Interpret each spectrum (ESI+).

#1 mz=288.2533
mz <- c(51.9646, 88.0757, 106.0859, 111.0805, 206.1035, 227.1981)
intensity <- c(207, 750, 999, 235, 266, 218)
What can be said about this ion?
Lauryl diethanolamide, CCCCCCCCCCCC(=O)N(CCO)CCO or a close isomer (C16H33NO3, [M+H]+). Eluted at 193 s. CE 30.
Assigned peaks: 88.0757 = C4H10NO+; 106.0859 = C4H12NO2+ (loss of C12H22O); 111.0805 = C7H11O+ (loss of C9H23NO2)
Structure candidates for C16H33NO3 [M+H]+, most likely first: Lauryl diethanolamide, CCCCCCCCCCCC(=O)N(CCO)CCO: 0.15; other: 0.85

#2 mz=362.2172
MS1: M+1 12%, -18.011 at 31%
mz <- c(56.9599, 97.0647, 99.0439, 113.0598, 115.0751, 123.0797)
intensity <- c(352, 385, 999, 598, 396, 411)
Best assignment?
The ion is C17H32NO7+. Eluted at 194 s. CE 30.
Assigned peaks: 97.0647 = C6H9O+; 99.0439 = C5H7O2+; 113.0598 = C6H9O2+; 115.0751 = C6H11O2+; 123.0797 = C8H11O+
Structure candidates for C17H28O7 [M+NH4]+, most likely first: [6-oxo-6-(2-prop-2-enoyloxyethoxy)hexyl] 6-hydroxyhexanoate, C=CC(=O)OCCOC(=O)CCCCCOC(=O)CCCCCO: 0.11; C=CC(=O)OCCCOC(C1COC(C)(C)O1)C1COC(C)(C)O1: 0.04; other: 0.85

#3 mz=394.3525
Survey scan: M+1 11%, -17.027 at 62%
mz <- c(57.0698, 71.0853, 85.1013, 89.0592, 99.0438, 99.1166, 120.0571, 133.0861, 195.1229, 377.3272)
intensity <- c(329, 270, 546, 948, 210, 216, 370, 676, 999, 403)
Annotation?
Ion C21H48NO5+, likely [M+NH4]+ of C21H44O5; structure open. Eluted at 194 s. CE 30.
Assigned peaks: 57.0698 = C4H9+; 71.0853 = C5H11+; 85.1013 = C6H13+; 99.0438 = C5H7O2+; 99.1166 = C7H15+; 195.1229 = C8H19O5+ (loss of C13H29N)
Structure candidates for C21H44O5 [M+NH4]+, most likely first: 2-[2-[2-(2-tridecoxyethoxy)ethoxy]ethoxy]ethanol, CCCCCCCCCCCCCOCCOCCOCCOCCO: 0.30; 2-[2-[2-[2-(11-methyldodecoxy)ethoxy]ethoxy]ethoxy]ethanol, CC(C)CCCCCCCCCCOCCOCCOCCOCCO: 0.05; other: 0.65

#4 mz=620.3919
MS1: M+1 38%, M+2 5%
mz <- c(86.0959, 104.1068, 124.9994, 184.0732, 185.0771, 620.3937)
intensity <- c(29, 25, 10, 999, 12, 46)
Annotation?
The ion is C31H59NO9P+. Eluted at 196 s. CE 30.
Assigned peaks: 184.0732 = C5H15NO4P+; 620.3937 = C31H59NO9P+ precursor

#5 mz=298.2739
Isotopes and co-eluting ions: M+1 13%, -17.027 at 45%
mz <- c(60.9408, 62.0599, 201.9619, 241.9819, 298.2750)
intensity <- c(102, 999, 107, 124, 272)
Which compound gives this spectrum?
The ion is C18H36NO2+. Eluted at 196 s. CE 30.
Assigned peaks: 62.0599 = C2H8NO+; 298.2750 = C18H36NO2+ precursor

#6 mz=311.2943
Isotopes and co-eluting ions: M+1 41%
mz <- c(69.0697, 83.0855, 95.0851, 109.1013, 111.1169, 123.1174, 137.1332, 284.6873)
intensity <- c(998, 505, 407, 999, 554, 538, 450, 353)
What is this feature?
The ion is C20H39O2+. Eluted at 196 s. CE 30.
Assigned peaks: 69.0697 = C5H9+; 83.0855 = C6H11+; 95.0851 = C7H11+; 109.1013 = C8H13+; 111.1169 = C8H15+; 123.1174 = C9H15+ (loss of C11H24O2)

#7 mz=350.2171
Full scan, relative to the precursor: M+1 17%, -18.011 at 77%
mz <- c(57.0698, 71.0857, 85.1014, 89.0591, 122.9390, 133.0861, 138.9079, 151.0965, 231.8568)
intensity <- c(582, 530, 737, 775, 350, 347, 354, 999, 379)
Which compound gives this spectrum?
Ion formula probably C16H32NO7+. Eluted at 196 s. CE 30.
Assigned peaks: 57.0698 = C4H9+; 71.0857 = C5H11+; 85.1014 = C6H13+; 89.0591 = C4H9O2+; 133.0861 = C6H13O3+; 151.0965 = C6H15O4+ (loss of C10H17NO3)

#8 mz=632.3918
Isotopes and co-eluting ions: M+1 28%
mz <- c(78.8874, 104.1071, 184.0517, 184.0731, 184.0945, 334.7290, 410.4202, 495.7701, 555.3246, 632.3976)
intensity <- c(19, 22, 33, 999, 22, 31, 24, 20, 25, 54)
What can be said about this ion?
The ion is C32H59NO9P+. Eluted at 196 s. CE 30.
Assigned peaks: 184.0731 = C5H15NO4P+; 632.3976 = C32H59NO9P+ precursor

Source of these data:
Acquired on: Thermo Orbitrap ID-X Tribrid
Run type: pooled QC
Method: positive mode lipidomics, C18
Sample: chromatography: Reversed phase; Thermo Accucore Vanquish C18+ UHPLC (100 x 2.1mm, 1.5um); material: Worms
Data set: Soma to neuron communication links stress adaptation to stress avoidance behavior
